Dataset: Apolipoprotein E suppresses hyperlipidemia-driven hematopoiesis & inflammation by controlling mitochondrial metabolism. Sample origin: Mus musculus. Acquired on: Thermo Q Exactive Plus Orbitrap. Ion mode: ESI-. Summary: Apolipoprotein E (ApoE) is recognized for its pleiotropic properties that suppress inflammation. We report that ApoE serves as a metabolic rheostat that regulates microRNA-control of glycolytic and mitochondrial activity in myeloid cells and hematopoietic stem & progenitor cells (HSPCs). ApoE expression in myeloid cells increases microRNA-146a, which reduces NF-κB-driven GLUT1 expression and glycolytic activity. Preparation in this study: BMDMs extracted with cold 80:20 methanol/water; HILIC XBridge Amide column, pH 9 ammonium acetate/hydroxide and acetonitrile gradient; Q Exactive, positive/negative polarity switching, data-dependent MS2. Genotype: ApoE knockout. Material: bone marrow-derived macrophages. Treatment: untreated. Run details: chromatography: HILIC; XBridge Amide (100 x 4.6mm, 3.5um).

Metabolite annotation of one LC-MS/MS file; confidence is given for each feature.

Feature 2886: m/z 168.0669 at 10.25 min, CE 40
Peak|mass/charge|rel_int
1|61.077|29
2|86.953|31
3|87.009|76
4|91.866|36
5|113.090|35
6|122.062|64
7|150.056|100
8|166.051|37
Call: Ion formula C8H10NO3-; adduct and structure open.
Peak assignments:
  87.009: C3H3O3- (C5H7N lost)
  122.062: C7H8NO- (CH2O2 lost)
  150.056: C8H8NO2- (H2O lost)

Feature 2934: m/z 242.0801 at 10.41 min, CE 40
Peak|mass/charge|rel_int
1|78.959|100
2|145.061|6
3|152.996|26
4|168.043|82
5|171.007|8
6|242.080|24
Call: Ion formula C7H17NO6P-; adduct and structure open.
Peak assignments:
  78.959: O3P-
  152.996: C3H6O5P- (C4H11NO lost)
  168.043: C4H11NO4P- (C3H6O2 lost)
  171.007: C3H8O6P- (C4H9N lost)
  242.080: C7H17NO6P- (precursor)

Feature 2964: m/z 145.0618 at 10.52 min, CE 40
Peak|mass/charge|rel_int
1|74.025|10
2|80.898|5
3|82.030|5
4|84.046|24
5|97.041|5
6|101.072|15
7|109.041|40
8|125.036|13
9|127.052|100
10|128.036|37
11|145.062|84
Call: [M-H]-, C5H10N2O3, N=C(O)CCC(N)C(=O)O, Glutamine [level 2] The isomer Ala-gly (CC(N)C(=O)NCC(=O)O) fits about as well.
Peak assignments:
  74.025: C2H4NO2- (C3H5NO lost)
  84.046: C4H6NO- (CH3NO2 lost)
  101.072: C4H9N2O- (CO2 lost)
  109.041: C5H5N2O- (2 H2O lost)
  127.052: C5H7N2O2- (H2O lost)
  128.036: C5H6NO3- (NH3 lost)
  145.062: C5H9N2O3- (precursor)

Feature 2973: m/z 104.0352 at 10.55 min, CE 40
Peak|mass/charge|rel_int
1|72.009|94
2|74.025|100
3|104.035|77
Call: Ion C3H6NO3-, likely [M-H]- of C3H7NO3; structure open.
Peak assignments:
  72.009: C2H2NO2- (CH4O lost)
  74.025: C2H4NO2- (CH2O lost)
  104.035: C3H6NO3- (precursor)
Candidates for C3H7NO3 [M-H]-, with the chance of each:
  SERINE, NC(CO)C(=O)O 48%
  2,3-dihydroxypropanamide, NC(=O)C(O)CO 13%
  none of these 39%

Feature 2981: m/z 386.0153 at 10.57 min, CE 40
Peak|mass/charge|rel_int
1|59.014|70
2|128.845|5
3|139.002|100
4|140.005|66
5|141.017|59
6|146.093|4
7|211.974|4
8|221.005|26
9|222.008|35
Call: Unknown.

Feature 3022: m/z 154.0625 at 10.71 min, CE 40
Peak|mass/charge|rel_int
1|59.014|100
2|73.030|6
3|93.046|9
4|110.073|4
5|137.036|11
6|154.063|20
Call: C6H9N3O2, seen as [M-H]-; assigned to histidine, NC(Cc1c[nH]cn1)C(=O)O.
Peak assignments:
  59.014: C2H3O2- acetate or sugar cross-ring ion
  73.030: C3H5O2- (C3H3N3 lost)
  93.046: C5H5N2- (CH3NO2 lost)
  137.036: C6H5N2O2- (NH3 lost)
  154.063: C6H8N3O2- (precursor)
Candidates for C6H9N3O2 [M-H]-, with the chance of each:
  histidine, NC(Cc1c[nH]cn1)C(=O)O 95%
  none of these 5%

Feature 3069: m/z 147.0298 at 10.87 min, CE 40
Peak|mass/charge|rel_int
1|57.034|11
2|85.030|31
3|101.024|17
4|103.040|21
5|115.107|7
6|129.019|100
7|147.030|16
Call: [M-H]- of 2-Hydroxyglutaric acid (C5H8O5); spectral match. O=C(O)CCC(O)C(=O)O The isomer 3-Hydroxyglutaric acid (O=C(O)CC(O)CC(=O)O) fits about as well.
Peak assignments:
  57.034: C3H5O- (C2H2O4 lost)
  85.030: C4H5O2- (CH2O3 lost)
  101.024: C4H5O3- (CH2O2 lost)
  103.040: C4H7O3- (CO2 lost)
  129.019: C5H5O4- (H2O lost)
  147.030: C5H7O5- (precursor)

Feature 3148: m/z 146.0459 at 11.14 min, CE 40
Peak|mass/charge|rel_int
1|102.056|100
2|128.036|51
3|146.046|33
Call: C5H9NO4, seen as [M-H]-; assigned to glutamic acid, NC(CCC(=O)O)C(=O)O.
Peak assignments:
  102.056: C4H8NO2- (CO2 lost)
  128.036: C5H6NO3- (H2O lost)
  146.046: C5H8NO4- (precursor)
Candidates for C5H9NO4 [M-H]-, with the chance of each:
  glutamic acid, NC(CCC(=O)O)C(=O)O 96%
  none of these 4%

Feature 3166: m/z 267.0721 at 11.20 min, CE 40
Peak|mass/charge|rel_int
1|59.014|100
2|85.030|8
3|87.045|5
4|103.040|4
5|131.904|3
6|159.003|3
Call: Ion C9H15O9-; neutral C9H16O9, RDBE 2; structure open.
Peak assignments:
  59.014: C2H3O2-
  85.030: C4H5O2-
  87.045: C4H7O2-
  103.040: C4H7O3-

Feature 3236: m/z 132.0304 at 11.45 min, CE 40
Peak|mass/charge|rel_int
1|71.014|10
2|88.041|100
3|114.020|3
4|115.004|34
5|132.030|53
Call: C4H7NO4, seen as [M-H]-; assigned to Aspartic acid, NC(CC(=O)O)C(=O)O. Class: Carboxylic acids and derivatives.
Peak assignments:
  71.014: C3H3O2- (CH3NO2 lost)
  88.041: C3H6NO2- (CO2 lost)
  115.004: C4H3O4- (NH3 lost)
  132.030: C4H6NO4- (precursor)
Candidates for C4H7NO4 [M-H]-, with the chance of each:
  Aspartic acid, NC(CC(=O)O)C(=O)O 97%
  none of these 3%

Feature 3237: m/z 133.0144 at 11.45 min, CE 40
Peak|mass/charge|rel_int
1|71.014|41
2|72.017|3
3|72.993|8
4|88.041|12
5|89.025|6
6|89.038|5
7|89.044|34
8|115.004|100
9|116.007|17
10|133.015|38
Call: Ion formula C4H5O5-; adduct and structure open.
Peak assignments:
  71.014: C3H3O2- (CH2O3 lost)
  72.993: C2HO3- (C2H4O2 lost)
  89.025: C3H5O3- (CO2 lost)
  115.004: C4H3O4- (H2O lost)
  133.015: C4H5O5- (precursor)

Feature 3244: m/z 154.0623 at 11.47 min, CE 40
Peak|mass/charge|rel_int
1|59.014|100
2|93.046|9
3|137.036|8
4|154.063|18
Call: C6H9N3O2, seen as [M-H]-; assigned to histidine, NC(Cc1c[nH]cn1)C(=O)O.
Peak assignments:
  59.014: C2H3O2- acetate or sugar cross-ring ion
  93.046: C5H5N2- (CH3NO2 lost)
  137.036: C6H5N2O2- (NH3 lost)
  154.063: C6H8N3O2- (precursor)
Candidates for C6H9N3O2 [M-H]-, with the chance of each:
  histidine, NC(Cc1c[nH]cn1)C(=O)O 95%
  none of these 5%

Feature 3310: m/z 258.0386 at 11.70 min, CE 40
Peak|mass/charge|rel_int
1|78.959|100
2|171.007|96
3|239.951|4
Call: Ion C6H13NO8P-, likely [M-H]- of C6H14NO8P; structure open.
Peak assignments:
  78.959: O3P-
  171.007: C3H8O6P- (C3H5NO2 lost)
Candidates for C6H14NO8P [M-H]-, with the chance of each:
  glycero-3-phosphoserine, NC(COP(=O)(O)OCC(O)CO)C(=O)O 22%
  Glucosamine-1P, NC1C(OP(=O)(O)O)OC(CO)C(O)C1O 8%
  none of these 70%

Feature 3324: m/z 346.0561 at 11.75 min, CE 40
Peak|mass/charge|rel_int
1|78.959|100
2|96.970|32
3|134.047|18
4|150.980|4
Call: adenosine 5'-monophosphate, C10H14N5O7P, [M-H]-, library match (level 2). SMILES Nc1ncnc2c1ncn2C1OC(COP(=O)(O)O)C(O)C1O Ambiguous: 2'-Deoxyguanosine 5'-monophosphate (Nc1nc(=O)c2ncn(C3CC(O)C(COP(=O)(O)O)O3)c2[nH]1) fits too.
Peak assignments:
  78.959: O3P-
  96.970: H2O4P-
  134.047: C5H4N5-
  150.980: C3H4O5P-

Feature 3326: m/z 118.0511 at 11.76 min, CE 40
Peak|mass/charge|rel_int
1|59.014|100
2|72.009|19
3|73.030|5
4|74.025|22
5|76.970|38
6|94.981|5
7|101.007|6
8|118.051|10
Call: Ion C4H8NO3-, likely [M-H]- of C4H9NO3; structure open.
Peak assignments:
  59.014: C2H3O2- (C2H5NO lost)
  72.009: C2H2NO2- (C2H6O lost)
  73.030: C3H5O2- (CH3NO lost)
  74.025: C2H4NO2- (C2H4O lost)
  118.051: C4H8NO3- (precursor)
Candidates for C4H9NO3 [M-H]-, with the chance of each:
  .gamma.-Amino-.beta.-hydroxybutyric acid, NCC(O)CC(=O)O 38%
  threonine, CC(O)C(N)C(=O)O 11%
  N-ethoxy-N-hydroxyacetamide, CCON(O)C(C)=O 5%
  N-hydroxy-N-(2-hydroxyethyl)acetamide, CC(=O)N(O)CCO 3%
  none of these 43%

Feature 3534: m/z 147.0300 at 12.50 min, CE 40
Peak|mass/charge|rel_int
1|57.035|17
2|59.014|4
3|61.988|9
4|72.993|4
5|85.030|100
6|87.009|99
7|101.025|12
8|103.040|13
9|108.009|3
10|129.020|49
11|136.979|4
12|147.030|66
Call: [M-H]-, C5H8O5, CC(O)(CC(=O)O)C(=O)O, Citramalic acid [level 2].
Peak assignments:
  57.035: C3H5O- (C2H2O4 lost)
  59.014: C2H3O2- acetate or sugar cross-ring ion
  85.030: C4H5O2- (CH2O3 lost)
  87.009: C3H3O3- (C2H4O2 lost)
  101.025: C4H5O3- (CH2O2 lost)
  103.040: C4H7O3- (CO2 lost)
  129.020: C5H5O4- (H2O lost)
  147.030: C5H7O5- (precursor)

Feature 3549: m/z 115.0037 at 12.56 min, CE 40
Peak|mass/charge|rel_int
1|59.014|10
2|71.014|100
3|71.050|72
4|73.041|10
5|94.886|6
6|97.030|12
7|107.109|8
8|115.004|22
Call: Ion C4H3O4-, likely [M-H]- of C4H4O4; structure open.
Peak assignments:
  59.014: C2H3O2- (C2O2 lost)
  71.014: C3H3O2- (CO2 lost)
  115.004: C4H3O4- (precursor)
Candidates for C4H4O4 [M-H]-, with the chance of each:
  Fumaric acid, O=C(O)C=CC(=O)O 10%
  3-hydroxy-4-oxobut-2-enoic acid, O=CC(O)=CC(=O)O 5%
  O=CC=C(O)C(=O)O (in silico) 5%
  none of these 80%

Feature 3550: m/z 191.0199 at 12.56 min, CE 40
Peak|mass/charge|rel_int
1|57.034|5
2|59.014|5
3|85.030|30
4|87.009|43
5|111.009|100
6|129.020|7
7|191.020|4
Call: Neutral formula C6H8O7 ([M-H]-); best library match Citric acid, SMILES O=C(O)CC(O)(CC(=O)O)C(=O)O.
Peak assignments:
  57.034: C3H5O-
  59.014: C2H3O2- acetate or sugar cross-ring ion
  85.030: C4H5O2-
  87.009: C3H3O3-
  111.009: C5H3O3- (CH4O4 lost)
  129.020: C5H5O4- (CH2O3 lost)
  191.020: C6H7O7- (precursor)
